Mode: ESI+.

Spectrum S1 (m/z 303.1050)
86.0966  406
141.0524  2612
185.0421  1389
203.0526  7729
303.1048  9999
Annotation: Ion C11H20NaO8+, likely [M+Na]+ of C11H20O8; structure open. (p = 0.97). RT = 0.6 min.
Peak formulas, by exact mass: m/z 303.1048 precursor; m/z 203.0526 C6H12NaO6+; m/z 185.0421 C6H10NaO5+; m/z 141.0524 C5H10NaO3+

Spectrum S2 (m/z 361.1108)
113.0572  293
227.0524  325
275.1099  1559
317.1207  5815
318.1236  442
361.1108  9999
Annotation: Ion C13H22NaO10+, likely [M+Na]+ of C13H22O10; structure open. (p = 0.98). RT = 0.6 min.
Peak formulas, by exact mass: m/z 361.1108 precursor; m/z 317.1207 C12H22NaO8+ (loss of CO2); m/z 275.1099 C10H20NaO7+ (loss of C3H2O3); m/z 227.0524 C8H12NaO6+; m/z 113.0572 C4H10NaO2+

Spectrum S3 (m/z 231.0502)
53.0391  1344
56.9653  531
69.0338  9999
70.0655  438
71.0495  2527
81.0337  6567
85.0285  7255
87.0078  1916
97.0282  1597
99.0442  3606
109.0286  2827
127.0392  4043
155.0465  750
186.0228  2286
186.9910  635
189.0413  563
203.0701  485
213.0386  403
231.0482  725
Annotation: Composition C9H11O7+; not identified further. (p = 0.99). RT = 0.6 min.
Peak formulas, by exact mass: m/z 231.0482 precursor; m/z 213.0386 C9H9O6+ (loss of H2O); m/z 127.0392 C6H7O3+; m/z 109.0286 C6H5O2+; m/z 99.0442 C5H7O2+; m/z 97.0282 C5H5O2+; m/z 87.0078 C3H3O3+; m/z 85.0285 C4H5O2+; m/z 81.0337 C5H5O+; m/z 71.0495 C4H7O+; m/z 69.0338 C4H5O+; m/z 53.0391 C4H5+

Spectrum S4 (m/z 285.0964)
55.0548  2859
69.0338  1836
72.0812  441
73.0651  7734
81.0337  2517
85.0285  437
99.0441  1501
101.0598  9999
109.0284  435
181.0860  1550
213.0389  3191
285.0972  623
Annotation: Tentative composition C13H17O7+. Another ion of the same compound would help confirm this. (p = 0.58). RT = 0.6 min.
Peak formulas, by exact mass: m/z 285.0972 precursor; m/z 213.0389 C9H9O6+ (loss of C4H8O); m/z 181.0860 C10H13O3+; m/z 109.0284 C6H5O2+; m/z 101.0598 C5H9O2+; m/z 99.0441 C5H7O2+; m/z 85.0285 C4H5O2+; m/z 81.0337 C5H5O+; m/z 73.0651 C4H9O+; m/z 69.0338 C4H5O+; m/z 55.0548 C4H7+

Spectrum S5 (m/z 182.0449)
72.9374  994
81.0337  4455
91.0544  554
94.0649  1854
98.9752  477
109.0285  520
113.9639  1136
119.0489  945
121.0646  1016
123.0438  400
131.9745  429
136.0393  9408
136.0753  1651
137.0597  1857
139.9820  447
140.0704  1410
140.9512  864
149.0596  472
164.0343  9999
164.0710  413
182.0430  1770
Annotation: Ion C8H8NO4+, likely [M+H]+ of C8H7NO4; structure open. (p = 0.95). RT = 0.7 min.
Chance of each structure for C8H7NO4 [M+H]+: O=C1Nc2ccc(O)cc2OC1O 10%; DIBOA, O=C1C(O)Oc2ccccc2N1O 4%; none of these 86%
Peak formulas, by exact mass: m/z 182.0430 precursor; m/z 164.0343 C8H6NO3+ (loss of H2O); m/z 136.0393 C7H6NO2+ (loss of CH2O2); m/z 123.0438 C7H7O2+ (loss of CHNO2); m/z 109.0285 C6H5O2+ (loss of C2H3NO2); m/z 94.0649 C6H8N+ (loss of C2O4); m/z 91.0544 C7H7+ (loss of CHNO4); m/z 81.0337 C5H5O+

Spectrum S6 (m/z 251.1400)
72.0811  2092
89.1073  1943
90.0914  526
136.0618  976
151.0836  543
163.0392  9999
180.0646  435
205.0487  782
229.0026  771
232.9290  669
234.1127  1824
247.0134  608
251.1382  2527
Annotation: Caffeoyl putrescin, NCCCCNC(=O)C=Cc1ccc(O)c(O)c1; C13H18N2O3, [M+H]+. No standard was run. (p = 0.96). RT = 0.7 min.
Chance of each structure for C13H18N2O3 [M+H]+: Caffeoyl putrescin, NCCCCNC(=O)C=Cc1ccc(O)c(O)c1 96%; none of these 4%
Peak formulas, by exact mass: m/z 251.1382 precursor; m/z 234.1127 C13H16NO3+ (loss of NH3); m/z 180.0646 C9H10NO3+ from *NC(=O)C=Cc1ccc(O)c(O)c1; m/z 163.0392 C9H7O3+ caffeoyl acylium; m/z 90.0914 C4H12NO+; m/z 89.1073 C4H13N2+ from *NCCCCN; m/z 72.0811 C4H10N+ from *CCCCN

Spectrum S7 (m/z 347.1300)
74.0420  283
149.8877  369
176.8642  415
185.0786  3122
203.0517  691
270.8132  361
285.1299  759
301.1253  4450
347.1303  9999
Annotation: Ion C13H24NaO9+, likely [M+Na]+ of C13H24O9; structure open. (p = 0.96). RT = 0.9 min.
Chance of each structure for C13H24O9 [M+Na]+: O=C(O)C(O)CCCCCOC1OC(CO)C(O)C(O)C1O (in silico) 11%; none of these 89%
Peak formulas, by exact mass: m/z 347.1303 precursor; m/z 301.1253 C12H22NaO7+ (loss of CH2O2); m/z 285.1299 C12H22NaO6+ (loss of CH2O3); m/z 203.0517 C6H12NaO6+; m/z 185.0786 C7H14NaO4+

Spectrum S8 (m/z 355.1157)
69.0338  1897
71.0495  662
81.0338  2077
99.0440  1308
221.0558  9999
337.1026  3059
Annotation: Ion C15H19N2O8+, likely [M+H]+ of C15H18N2O8; structure open. (p = 0.96). RT = 1.0 min.
Peak formulas, by exact mass: m/z 337.1026 C15H17N2O7+ (loss of H2O); m/z 221.0558 C10H9N2O4+; m/z 99.0440 C5H7O2+; m/z 81.0338 C5H5O+; m/z 71.0495 C4H7O+; m/z 69.0338 C4H5O+

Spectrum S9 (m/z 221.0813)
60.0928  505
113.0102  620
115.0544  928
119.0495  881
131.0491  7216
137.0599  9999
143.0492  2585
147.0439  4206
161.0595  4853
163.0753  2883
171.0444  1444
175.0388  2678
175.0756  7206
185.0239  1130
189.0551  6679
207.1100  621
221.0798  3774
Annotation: Composition C12H13O4+; not identified further. (p = 1.00). RT = 1.2 min.
Peak formulas, by exact mass: m/z 221.0798 precursor; m/z 189.0551 C11H9O3+ (loss of CH4O); m/z 175.0756 C11H11O2+ (loss of CH2O2); m/z 175.0388 C10H7O3+ (loss of C2H6O); m/z 171.0444 C11H7O2+ (loss of CH6O2); m/z 163.0753 C10H11O2+ (loss of C2H2O2); m/z 161.0595 C10H9O2+ (loss of C2H4O2); m/z 147.0439 C9H7O2+ (loss of C3H6O2); m/z 143.0492 C10H7O+ (loss of C2H6O3); m/z 137.0599 C8H9O2+ (loss of C4H4O2); m/z 131.0491 C9H7O+ (loss of C3H6O3); m/z 119.0495 C8H7O+; m/z 115.0544 C9H7+

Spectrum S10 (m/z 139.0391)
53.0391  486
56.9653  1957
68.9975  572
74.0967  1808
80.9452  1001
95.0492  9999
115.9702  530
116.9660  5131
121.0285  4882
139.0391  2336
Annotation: Ion C7H7O3+, likely [M+H]+ of C7H6O3; structure open. Likely class: Benzene and substituted derivatives. (p = 0.99). RT = 1.3 min.
Chance of each structure for C7H6O3 [M+H]+: 4-Hydroxybenzoic acid, O=C(O)c1ccc(O)cc1 27%; 3-oxocyclohexa-1,4-diene-1-carboxylic acid, O=C1C=CCC(C(=O)O)=C1 20%; none of these 53%
Peak formulas, by exact mass: m/z 139.0391 precursor; m/z 121.0285 C7H5O2+ (loss of H2O); m/z 95.0492 C6H7O+ (loss of CO2); m/z 68.9975 C3HO2+ (loss of C4H6O); m/z 53.0391 C4H5+ (loss of C3H2O3)

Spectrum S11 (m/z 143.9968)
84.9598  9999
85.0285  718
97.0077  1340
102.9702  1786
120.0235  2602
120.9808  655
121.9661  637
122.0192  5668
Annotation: No confident match or formula. RT = 1.5 min

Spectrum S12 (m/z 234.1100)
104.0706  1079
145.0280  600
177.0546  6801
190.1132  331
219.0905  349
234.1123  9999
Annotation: No annotation. RT = 1.7 min

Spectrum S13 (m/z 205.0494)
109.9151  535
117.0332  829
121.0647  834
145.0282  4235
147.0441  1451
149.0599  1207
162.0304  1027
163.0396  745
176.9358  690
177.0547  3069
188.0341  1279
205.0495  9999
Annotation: Level 3: related to the [M+H-H2O]+ ion of IsoFerulic acid, COc1ccc(C=CC(=O)O)cc1O, with +CO (+27.9949 Da). Ion formula C11H9O4+. The scaffold is a hypothesis. RT = 1.9 min.
Peak formulas, by exact mass: m/z 205.0495 precursor; m/z 177.0547 C10H9O3+ (loss of CO); m/z 163.0396 C9H7O3+ (loss of C2H2O); m/z 162.0304 C9H6O3+•; m/z 149.0599 C9H9O2+ (loss of C2O2); m/z 147.0441 C9H7O2+ (loss of C2H2O2); m/z 145.0282 C9H5O2+ (loss of C2H4O2); m/z 121.0647 C8H9O+ (loss of C3O3); m/z 117.0332 C8H5O+ (loss of C3H4O3)

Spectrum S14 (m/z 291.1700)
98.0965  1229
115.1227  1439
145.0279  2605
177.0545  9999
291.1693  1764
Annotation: Ion C16H23N2O3+, likely [M+H]+ of C16H22N2O3; structure open. (p = 0.79). RT = 2.0 min.
Chance of each structure for C16H22N2O3 [M+H]+: COc1cc(C=CC(=O)NC2CCN(C)CC2)ccc1O (in silico) 16%; none of these 84%
Peak formulas, by exact mass: m/z 291.1693 precursor; m/z 177.0545 C10H9O3+; m/z 145.0279 C9H5O2+; m/z 115.1227 C6H15N2+; m/z 98.0965 C6H12N+

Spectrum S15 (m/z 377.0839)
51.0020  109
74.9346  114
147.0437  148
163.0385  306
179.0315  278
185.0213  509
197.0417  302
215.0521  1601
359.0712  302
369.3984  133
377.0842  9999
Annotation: C16H18O9, seen as [M+Na]+. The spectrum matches Chlorogenic Acid, C(=CC(=O)OC1CC(O)(C(=O)O)CC(O)C1O)c1ccc(O)c(O)c1 (MSI level 2). RT = 2.0 min.
Peak formulas, by exact mass: m/z 377.0842 precursor; m/z 215.0521 C7H12NaO6+; m/z 197.0417 C7H10NaO5+; m/z 185.0213 C9H6NaO3+; m/z 179.0315 C7H8NaO4+; m/z 163.0385 C9H7O3+ caffeoyl acylium

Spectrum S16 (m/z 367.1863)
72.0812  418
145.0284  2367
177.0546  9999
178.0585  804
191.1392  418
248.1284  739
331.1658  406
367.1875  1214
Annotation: Ion C18H27N2O6+, likely [M+H]+ of C18H26N2O6; structure open. (p = 0.95). RT = 2.0 min.
Peak formulas, by exact mass: m/z 367.1875 precursor; m/z 331.1658 C18H23N2O4+ (loss of 2 H2O); m/z 248.1284 C14H18NO3+; m/z 191.1392 C8H19N2O3+; m/z 177.0546 C10H9O3+; m/z 145.0284 C9H5O2+; m/z 72.0812 C4H10N+

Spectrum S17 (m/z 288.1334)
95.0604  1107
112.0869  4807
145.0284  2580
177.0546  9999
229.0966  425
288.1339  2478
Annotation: Composition C15H18N3O3+; not identified further. (p = 0.99). RT = 2.1 min.
Peak formulas, by exact mass: m/z 288.1339 precursor; m/z 229.0966 C13H13N2O2+ (loss of C2H5NO); m/z 177.0546 C10H9O3+; m/z 145.0284 C9H5O2+; m/z 112.0869 C5H10N3+; m/z 95.0604 C5H7N2+

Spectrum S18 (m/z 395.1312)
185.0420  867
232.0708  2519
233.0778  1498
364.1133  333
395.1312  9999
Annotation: Level 2: Syringin | C17H24O9 | [M+Na]+ | O(C)c1cc(C=CCO)cc(OC)c1OC1OC(CO)C(O)C(O)C1O No standard was run, so an isomer is possible. RT = 2.1 min.
Peak formulas, by exact mass: m/z 395.1312 precursor; m/z 364.1133 C16H21NaO8+•; m/z 233.0778 C11H14NaO4+; m/z 232.0708 C11H13NaO4+•; m/z 185.0420 C6H10NaO5+

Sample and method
Source given for the study: C57BL/6N
MS platform: Q Exactive
Study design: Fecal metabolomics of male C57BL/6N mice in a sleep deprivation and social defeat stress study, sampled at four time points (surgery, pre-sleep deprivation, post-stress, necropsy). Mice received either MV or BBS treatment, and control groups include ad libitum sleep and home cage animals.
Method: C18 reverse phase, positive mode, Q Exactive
Extract: methanol-water (1:1)
Latitude and longitude as deposited: 42.06 N, 87.67 W
Material: rodent bedding
Time: pre sleep deprivation
Data set: ONR Primary - Stool
Accession: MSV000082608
